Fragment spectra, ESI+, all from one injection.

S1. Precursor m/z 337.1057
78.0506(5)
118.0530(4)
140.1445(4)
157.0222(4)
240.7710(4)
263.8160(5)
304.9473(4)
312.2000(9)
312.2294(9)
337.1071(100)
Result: Not annotated. tR 7.7 min.

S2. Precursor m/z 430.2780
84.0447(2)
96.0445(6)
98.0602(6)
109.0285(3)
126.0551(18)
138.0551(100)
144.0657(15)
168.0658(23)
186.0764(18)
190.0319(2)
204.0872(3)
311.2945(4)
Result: Fragment formulas: 186.0764 C8H12NO4+, 168.0658 C8H10NO3+, 138.0551 C7H8NO2+, 126.0551 C6H8NO2+. The ion is C22H40NO7+. Class: Organooxygen compounds. Confidence 0.99. tR 7.7 min.
Ranked candidates for C22H41NO8 [M+H-H2O]+: 0.09 CCCCCCCCCCCC(O)CC(=O)OC1C(O)C(CO)OC(O)C1NC(C)=O; 0.91 something else

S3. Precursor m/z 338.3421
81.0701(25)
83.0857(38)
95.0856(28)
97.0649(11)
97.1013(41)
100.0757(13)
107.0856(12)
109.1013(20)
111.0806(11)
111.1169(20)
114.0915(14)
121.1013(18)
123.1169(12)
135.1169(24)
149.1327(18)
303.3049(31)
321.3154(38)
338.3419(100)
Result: Losses: H3N (ammonia) to 321.3154. C22H43NO, seen as [M+H]+: FA 22:1 amide. (fatty acid amide). tR 7.9 min.

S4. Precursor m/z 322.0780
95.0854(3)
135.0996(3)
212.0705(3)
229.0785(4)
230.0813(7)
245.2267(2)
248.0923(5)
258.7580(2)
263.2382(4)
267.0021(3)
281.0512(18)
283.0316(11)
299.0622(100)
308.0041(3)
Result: No confident match or formula. tR 7.7 min.

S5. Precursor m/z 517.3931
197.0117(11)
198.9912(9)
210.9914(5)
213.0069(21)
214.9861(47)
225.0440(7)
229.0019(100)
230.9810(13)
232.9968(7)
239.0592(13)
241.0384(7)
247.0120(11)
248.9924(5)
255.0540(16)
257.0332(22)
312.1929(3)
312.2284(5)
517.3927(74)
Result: Not annotated. tR 7.9 min.

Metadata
Organism or sample type: Escherichia coli
Instrument: Q Exactive
Treatment: domoic acid
Material: culture extract
Strain: Nissle
Method: chelomics
Dataset: 01212021 Chelomics-versus-native-metabolomics benchmarking data
